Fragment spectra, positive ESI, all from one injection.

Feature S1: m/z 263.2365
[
263.2368  100.0 (precursor)
95.0860  37.4 (C7H11+)
245.2266  28.8 (C18H29+ (loss of H2O))
81.0705  28.7 (C6H9+)
109.1016  19.8 (C8H13+)
121.1015  13.6 (C9H13+)
67.0549  12.7 (C5H7+)
135.1169  11.7 (C10H15+)
149.1325  11.6 (C11H17+)
123.1171  11.4 (C9H15+)
]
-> The ion is C18H31O+. Class: Fatty Acyls. Elutes at 14.7 min.

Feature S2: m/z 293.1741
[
81.0705  100.0 (C6H9+)
275.1639  69.5 (C17H23O3+ (loss of H2O))
293.1746  55.7 (precursor)
247.1692  55.6 (C16H23O2+ (loss of CH2O2))
229.1588  49.5 (C16H21O+ (loss of CH2O2 + H2O))
95.0860  39.3 (C7H11+)
257.1533  27.0
201.1638  26.7 (C15H21+ (loss of C2H4O4))
149.0963  26.6 (C10H13O+)
57.0706  24.4 (C4H9+)
]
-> The ion is C17H25O4+. Elutes at 14.5 min.

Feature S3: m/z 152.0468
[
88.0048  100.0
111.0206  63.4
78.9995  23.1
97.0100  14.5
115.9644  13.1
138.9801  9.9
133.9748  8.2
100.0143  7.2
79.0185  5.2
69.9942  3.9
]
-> No annotation. Elutes at 14.4 min.

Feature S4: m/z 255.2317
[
71.0862  100.0 (C5H11+)
57.0706  92.2 (C4H9+)
69.0705  86.1 (C5H9+)
255.2318  79.8 (precursor)
81.0704  76.9 (C6H9+)
97.1017  75.3 (C7H13+)
83.0861  64.9 (C6H11+)
95.0860  64.1 (C7H11+)
149.1327  62.0
219.2110  57.3 (C16H27+ (loss of 2 H2O))
]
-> The ion is C16H31O2+. Class: Fatty Acyls. Elutes at 13.8 min.

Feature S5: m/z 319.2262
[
219.1742  100.0 (C15H23O+)
319.2259  65.9 (precursor)
235.1689  20.4 (C15H23O2+ (loss of C5H8O))
57.0705  14.8 (C4H9+)
233.1900  13.2 (C16H25O+ (loss of C4H6O2))
277.2152  8.4
221.9857  7.9
278.0488  6.5
218.0231  6.3
217.1579  5.0
]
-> The ion is C20H31O3+. Elutes at 14.8 min.
Possible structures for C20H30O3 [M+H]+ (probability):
CC(=O)C(Cc1cc(C(C)(C)C)c(O)c(C(C)(C)C)c1)C(C)=O, p=0.30
CC(=O)C(C(C)=O)C1(C)C=C(C(C)(C)C)C(=O)C(C(C)(C)C)=C1, p=0.09
C=CCOC(=O)CCc1cc(CC(C)C)c(O)c(CC(C)C)c1, p=0.06
6-(3,5-ditert-butyl-4-hydroxyphenyl)hexane-2,4-dione, CC(=O)CC(=O)CCc1cc(C(C)(C)C)c(O)c(C(C)(C)C)c1, p=0.06
other, p=0.49

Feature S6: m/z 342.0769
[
342.0768  100.0 (precursor)
158.9763  63.1 (C7H5Cl2+)
69.0705  33.2 (C5H9+)
204.9816  7.8 (C8H7Cl2O2+)
186.9710  7.8 (C8H5Cl2O+)
71.0861  5.5
70.0405  3.9
324.2423  3.4
221.2018  2.3
99.0807  2.2
]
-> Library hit: Propiconazole; C15H17Cl2N3O2; [M+H]+; CCCC1COC(Cn2cncn2)(c2ccc(Cl)cc2Cl)O1. Belongs to Benzene and substituted derivatives. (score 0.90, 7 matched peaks). Elutes at 13.7 min.

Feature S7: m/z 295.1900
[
95.0496  100.0 (C6H7O+)
235.1693  28.0 (C15H23O2+ (loss of C2H4O2))
295.1902  18.3 (precursor)
217.1587  13.9 (C15H21O+ (loss of C2H6O3))
277.2165  13.2
217.9176  12.0
205.1587  11.1 (C14H21O+ (loss of C3H6O3))
187.1488  8.4 (C14H19+)
133.1017  7.0 (C10H13+)
95.0861  6.6 (C7H11+)
]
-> The ion is C17H27O4+. Elutes at 13.5 min.

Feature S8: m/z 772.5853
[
184.0734  100.0 (C5H15NO4P+)
631.5654  34.8 (C41H75O4+)
198.0891  26.3 (C6H17NO4P+)
86.0969  8.8 (C5H12N+)
95.0858  6.0 (C7H11+)
100.1127  6.0 (C6H14N+)
81.0704  5.5 (C6H9+)
613.1914  5.4
195.7790  5.1
69.0705  4.8 (C5H9+)
]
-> The ion is C43H83NO8P+. Class: Glycerophospholipids. Elutes at 15.0 min.

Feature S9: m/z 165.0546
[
147.0441  100.0 (C9H7O2+ (loss of H2O))
119.0494  12.4 (C8H7O+ (loss of CH2O2))
101.0255  8.8
147.1168  5.3
83.0152  3.9
123.0443  3.3
100.0247  3.1
]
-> The ion is C9H9O3+. Elutes at 13.4 min.

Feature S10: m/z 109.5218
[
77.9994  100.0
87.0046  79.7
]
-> No annotation. Elutes at 14.4 min.

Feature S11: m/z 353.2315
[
275.1640  100.0 (C17H23O3+ (loss of C3H10O2))
293.1744  62.7
229.1587  55.9
247.1691  52.1 (C16H23O2+)
311.1852  41.2 (C17H27O5+ (loss of C3H6))
149.0962  33.6 (C10H13O+)
257.1532  32.9
201.1636  24.8 (C15H21+)
57.0707  15.6 (C4H9+)
191.1067  14.2 (C12H15O2+)
]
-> Ion C20H33O5+, likely [M+H]+ of C20H32O5; structure open. Elutes at 14.5 min.

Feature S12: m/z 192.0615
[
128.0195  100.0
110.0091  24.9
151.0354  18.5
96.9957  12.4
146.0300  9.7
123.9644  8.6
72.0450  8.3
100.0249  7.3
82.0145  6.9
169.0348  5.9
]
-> Not annotated. Elutes at 14.2 min.

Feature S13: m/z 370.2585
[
275.1641  100.0 (C17H23O3+ (loss of C3H13NO2))
311.1851  85.2 (C17H27O5+ (loss of C3H9N))
293.1750  75.6 (C17H25O4+ (loss of C3H11NO))
229.1587  38.6
247.1690  33.2
257.1535  28.4 (C17H21O2+)
353.2319  16.9 (C20H33O5+ (loss of NH3))
201.1639  16.0 (C15H21+)
149.0963  15.4 (C10H13O+)
191.1066  15.3 (C12H15O2+)
]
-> The ion is C20H36NO5+. Elutes at 14.5 min.

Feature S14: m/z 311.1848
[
81.0705  100.0 (C6H9+)
95.0861  95.4 (C7H11+)
69.0705  56.2 (C5H9+)
109.1016  54.6 (C8H13+)
149.1326  52.9 (C11H17+)
83.0861  45.5 (C6H11+)
123.1170  41.6 (C9H15+)
97.1017  31.9 (C7H13+)
111.1172  25.4 (C8H15+)
57.0706  25.1 (C4H9+)
]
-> Tentative composition C17H27O5+. May be an in-source fragment of S11. Elutes at 14.5 min.

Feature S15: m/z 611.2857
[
611.2859  100.0 (precursor)
567.2964  30.1 (C34H39N4O4+ (loss of CO2))
538.2573  22.5 (C32H34N4O4+•)
465.2284  13.6
421.2384  8.1
565.2809  7.8 (C34H37N4O4+ (loss of CH2O2))
494.2677  6.3
537.2494  5.6 (C32H33N4O4+ (loss of C3H6O2))
451.2125  4.9
479.2439  4.7
]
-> Ion C35H39N4O6+, likely [M+H]+ of C35H38N4O6; structure open. Class: Tetrapyrroles and derivatives. Elutes at 14.8 min.
Possible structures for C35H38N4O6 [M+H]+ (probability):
CCC1=C(C)C2=NC1=CC1=NC(=C(CC(=O)OC)C3=NC(=CC4=NC(=C2)C(CC)=C4C)C(C)C3CCC(=O)O)C(C(=O)O)=C1C (in silico), p=0.06
CCC1c2cc3[nH]c4c(c3C)C(=O)C(C(=O)O)c4c3nc(cc4[nH]c(cc(n2)C1C)c(C(C)=O)c4C)C(C)C3CCC(=O)OC, p=0.06
other, p=0.88

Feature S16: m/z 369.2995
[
71.0862  100.0 (C5H11+)
99.0809  100.0 (C6H11O+)
95.0860  15.1 (C7H11+)
351.2888  14.7
217.1953  14.5
253.2160  14.5 (C16H29O2+)
235.2054  14.2 (C16H27O+)
117.0913  13.7 (C6H13O2+)
121.1013  12.6 (C9H13+)
69.0705  12.0 (C5H9+)
]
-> The ion is C22H41O4+. Elutes at 14.9 min.

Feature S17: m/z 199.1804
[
74.0970  100.0 (C4H12N+)
199.1804  61.3 (precursor)
100.0761  29.3 (C5H10NO+ (loss of C6H13N))
115.9643  10.2
116.9623  7.5
116.9672  4.4
176.0228  4.4
50.9889  3.8
]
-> Ion C11H23N2O+, likely [M+H]+ of C11H22N2O; structure open. Class: Organic carbonic acids and derivatives. Elutes at 14.5 min.
Possible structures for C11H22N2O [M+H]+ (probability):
3-cyclohexyl-1,1-diethylurea, CCN(CC)C(=O)NC1CCCCC1, p=0.20
other, p=0.80

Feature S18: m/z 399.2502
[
199.0731  100.0 (C6H16O5P+)
299.1619  46.0 (C12H28O6P+ (piece *OP(=O)(OCCOCCCC)OCCOCCCC))
101.0965  34.0 (C6H13O+ (piece *CCOCCCC))
57.0706  33.5 (C4H9+ (piece *CCCC))
167.0554  32.4
83.0861  21.9 (C6H11+)
149.0449  19.3
55.0549  13.5 (C4H7+)
399.2500  13.4 (precursor)
98.9847  10.7 (H4O4P+)
]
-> Best structure, with high confidence: Tri(butoxyethyl)phosphate, CCCCOCCOP(=O)(OCCOCCCC)OCCOCCCC (C18H39O7P, [M+H]+). Class: Organic phosphoric acids and derivatives. Elutes at 14.6 min.
Possible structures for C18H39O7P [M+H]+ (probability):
Tri(butoxyethyl)phosphate, CCCCOCCOP(=O)(OCCOCCCC)OCCOCCCC, p=0.94
other, p=0.06

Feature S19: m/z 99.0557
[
99.0558  100.0 (precursor)
56.0502  37.2 (C3H6N+ (loss of HNCO))
82.0656  26.0
81.0453  13.9 (C4H5N2+ (loss of H2O))
58.0294  11.6 (C2H4NO+ (loss of C2H3N))
57.0454  11.3 (C2H5N2+ (loss of C2H2O))
72.0449  9.9 (C3H6NO+ (loss of HCN))
77.9299  5.4
54.0347  4.7 (C3H4N+ (loss of CH3NO))
75.0997  4.4
]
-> The ion is C4H7N2O+. Elutes at 14.9 min.

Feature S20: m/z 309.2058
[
193.1225  100.0 (C12H17O2+)
115.0393  86.9 (C5H7O3+)
281.2111  64.5 (C17H29O3+ (loss of CO))
221.1173  55.8 (C13H17O3+ (loss of C5H12O))
249.1847  36.4 (C16H25O2+ (loss of C2H4O2))
253.1432  33.6 (C14H21O4+ (loss of C4H8))
137.0598  31.5 (C8H9O2+)
165.0547  31.2 (C9H9O3+)
277.1797  27.9 (C17H25O3+ (loss of CH4O))
179.1067  26.5 (C11H15O2+)
]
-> The ion is C18H29O4+. Elutes at 14.1 min.

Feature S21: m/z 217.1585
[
121.0651  100.0 (C8H9O+ (loss of C7H12))
217.1589  44.4 (precursor)
109.1016  33.7 (C8H13+)
135.0806  23.6 (C9H11O+ (loss of C6H10))
161.0961  17.8 (C11H13O+ (loss of C4H8))
157.1013  10.3 (C12H13+ (loss of C3H8O))
95.0860  10.2 (C7H11+)
147.0805  9.2 (C10H11O+ (loss of C5H10))
69.0705  8.2 (C5H9+)
83.0860  7.1 (C6H11+)
]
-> The ion is C15H21O+. Elutes at 14.1 min.

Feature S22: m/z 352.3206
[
352.3202  100.0 (precursor)
310.3107  31.8 (C20H40NO+ (loss of C2H2O))
81.0704  26.0 (C6H9+)
95.0860  16.7 (C7H11+)
109.1015  9.7 (C8H13+)
123.1169  8.3 (C9H15+)
69.0705  8.2 (C5H9+)
292.2993  6.7
83.0861  6.4 (C6H11+)
93.0371  5.6
]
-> The ion is C22H42NO2+. Elutes at 14.5 min.

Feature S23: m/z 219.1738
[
219.1744  100.0 (precursor)
135.1170  16.8 (C10H15+ (loss of C5H8O))
109.1017  12.2 (C8H13+)
93.0704  11.5 (C7H9+)
201.1638  10.1 (C15H21+ (loss of H2O))
161.1327  9.2 (C12H17+ (loss of C3H6O))
69.0341  9.1 (C4H5O+)
81.0705  8.8 (C6H9+)
121.1013  7.8 (C9H13+ (loss of C6H10O))
145.1012  7.6 (C11H13+ (loss of C4H10O))
]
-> The ion is C15H23O+. Elutes at 14.0 min.
Possible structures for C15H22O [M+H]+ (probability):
Nootkatone, C=C(C)C1CCC2=CC(=O)CC(C)C2(C)C1, p=0.17
CC1=CCCC(C)(C)C1C=CC(=O)C1CC1, p=0.06
other, p=0.77

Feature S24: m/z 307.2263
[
307.2265  100.0 (precursor)
123.0806  40.8 (C8H11O+)
81.0706  35.2 (C6H9+)
119.0858  33.7 (C9H11+)
275.2007  29.6 (C18H27O2+ (loss of CH4O))
67.0549  26.4 (C5H7+)
95.0860  26.0 (C7H11+)
93.0704  24.1 (C7H9+)
105.0704  24.0 (C8H9+)
147.1170  23.7 (C11H15+)
]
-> The ion is C19H31O3+. Elutes at 13.8 min.

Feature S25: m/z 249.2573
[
123.1171  100.0 (C9H15+)
95.0860  87.6 (C7H11+)
109.1015  82.6 (C8H13+)
81.0705  63.8 (C6H9+)
249.2579  45.3 (precursor)
83.0860  30.8 (C6H11+)
69.0704  23.2 (C5H9+)
67.0548  21.7 (C5H7+)
193.1221  21.4
97.1015  18.9 (C7H13+)
]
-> The ion is C18H33+. Elutes at 14.5 min.

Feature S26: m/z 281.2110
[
115.0393  100.0 (C5H7O3+)
281.2110  75.2 (precursor)
193.1223  29.8 (C12H17O2+ (loss of C5H12O))
179.1068  27.4 (C11H15O2+)
133.1012  14.5 (C10H13+)
211.1326  12.3 (C12H19O3+ (loss of C5H10))
151.1119  11.1 (C10H15O+)
225.1480  10.6
95.0859  9.2 (C7H11+)
119.0857  8.6 (C9H11+)
]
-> The ion is C17H29O3+. Elutes at 14.1 min.

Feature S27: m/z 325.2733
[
81.0705  100.0 (C6H9+)
95.0860  91.1 (C7H11+)
109.1015  48.8 (C8H13+)
123.1169  39.4 (C9H15+)
307.2632  36.1 (C20H35O2+ (loss of H2O))
69.0705  31.1 (C5H9+)
149.1326  27.0 (C11H17+)
83.0861  25.1 (C6H11+)
75.0267  25.0
325.2731  24.8 (precursor)
]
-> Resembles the [M+H]+ spectrum of FA 16:1 (m/z 255.2319); the precursor differs by +C4H6O. That gives C20H36O3 ([M+H]+). The formula is firmer than the structure. Elutes at 14.0 min.

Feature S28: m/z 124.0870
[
124.0872  100.0 (precursor)
107.0607  19.5 (C6H7N2+ (loss of NH3))
83.0609  15.9 (C4H7N2+ (loss of C2H3N))
81.0453  11.6 (C4H5N2+ (loss of C2H5N))
97.0763  10.2 (C5H9N2+ (loss of HCN))
56.0502  7.9 (C3H6N+ (loss of C3H4N2))
92.0345  5.7
87.0436  5.6
57.9420  5.3
97.0400  5.1
]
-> The ion is C6H10N3+. Elutes at 15.0 min.

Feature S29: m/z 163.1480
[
163.1480  100.0 (precursor)
107.0859  49.6 (C8H11+ (loss of C4H8))
132.0809  40.5
81.0704  22.0 (C6H9+ (loss of C6H10))
121.1014  18.0 (C9H13+ (loss of C3H6))
93.0703  17.3 (C7H9+ (loss of C5H10))
130.0652  15.1
95.0860  12.8 (C7H11+ (loss of C5H8))
135.1170  10.7 (C10H15+ (loss of C2H4))
106.0655  9.9
]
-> The ion is C12H19+. Elutes at 14.5 min.

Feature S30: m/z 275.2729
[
275.2731  100.0 (precursor)
149.1326  82.8 (C11H17+)
229.1587  60.2
107.0859  46.1 (C8H11+)
121.1014  39.6 (C9H13+)
95.0860  38.2 (C7H11+)
149.0963  36.3
257.1537  34.7
81.0705  33.3 (C6H9+)
135.1170  30.7 (C10H15+)
]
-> The ion is C20H35+. Elutes at 14.5 min.

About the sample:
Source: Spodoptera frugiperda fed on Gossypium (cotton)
Instrument: Q Exactive
Preparation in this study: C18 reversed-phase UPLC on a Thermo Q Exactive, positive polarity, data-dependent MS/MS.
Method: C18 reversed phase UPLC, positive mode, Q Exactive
Material: larval faeces
Project: Massive Cotton pos gutcontent faeces
MassIVE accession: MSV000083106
